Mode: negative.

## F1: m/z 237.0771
59.0139 11.30 [C2H3O2- loss of C10H10O3]; 78.9591 8.70; 87.0453 4.50 [C4H7O2- loss of C8H6O3]; 93.0349 5.10 [C6H5O- loss of C6H8O4]; 119.0502 2.40 [C8H7O- loss of C4H6O4]; 121.0297 2.20 [C7H5O2- loss of C5H8O3]; 133.0658 3.20 [C9H9O- loss of C3H4O4]; 135.0453 2.80 [C8H7O2- loss of C4H6O3]; 137.0610 14.00 [C8H9O2- loss of C4H4O3]; 147.0456 3.80 [C9H7O2- loss of C3H6O3]; 149.0612 4.80 [C9H9O2- loss of C3H4O3]; 157.0662 3.20 [C11H9O- loss of CH4O4]; 159.0455 6.30 [C10H7O2- loss of C2H6O3]; 160.0529 4.50 [C10H8O2-•]; 175.0767 13.10 [C11H11O2- loss of CH2O3]; 177.0557 17.10 [C10H9O3- loss of C2H4O2]; 193.0871 15.80 [C11H13O3- loss of CO2]; 237.0771 100.00 [precursor]
Result: Composition C12H13O5-; not identified further. Confidence 1.00. CE 27.5.

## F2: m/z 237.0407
121.0297 2.30; 133.0296 6.50 [C8H5O2- loss of C3H4O4]; 134.0376 100.00 [C8H6O2-•]; 135.0409 3.10; 137.0246 9.10 [C7H5O3- loss of C4H4O3]; 139.0406 2.50; 149.0609 16.89 [C9H9O2- loss of C2O4]; 178.0273 49.00 [C9H6O4-•]; 193.0508 15.20 [C10H9O4- loss of CO2]; 222.0170 9.40; 237.0406 66.89 [precursor]
Result: Likely formula C11H10O6 ([M-H]-, ion C11H9O6-). Likely class: Cinnamic acids and derivatives. Confidence 0.98. CE 27.5.
Structure candidates for C11H10O6 [M-H]-, most likely first: 5-[(E)-2-carboxyethenyl]-2-hydroxy-3-methoxybenzoic acid, COc1cc(C=CC(=O)O)cc(C(=O)O)c1O (0.30); 2-[(4-hydroxy-3-methoxyphenyl)methylidene]propanedioic acid, COc1cc(C=C(C(=O)O)C(=O)O)ccc1O (0.08); 2-[(3-hydroxy-4-methoxyphenyl)methylidene]propanedioic acid, COc1ccc(C=C(C(=O)O)C(=O)O)cc1O (0.03); none of these (0.59)

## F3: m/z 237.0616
67.0553 2.20; 85.0299 2.00; 87.0088 100.00 [C3H3O3- loss of C5H10O5]; 116.0355 2.00; 129.0194 12.81 [C5H5O4- loss of C3H8O4]; 237.0621 3.00 [precursor]
Result: Composition C8H13O8-; not identified further. Confidence 0.99. CE 27.5.
Structure candidates for C8H14O8 [M-H]-, most likely first: 3-Deoxy-manno-oct-2-ulosonic acid, O=C(O)C1(O)CC(O)C(O)C(C(O)CO)O1 (0.31); O=C(O)C(=O)CC(O)C(O)C(O)C(O)CO (0.25); none of these (0.44)
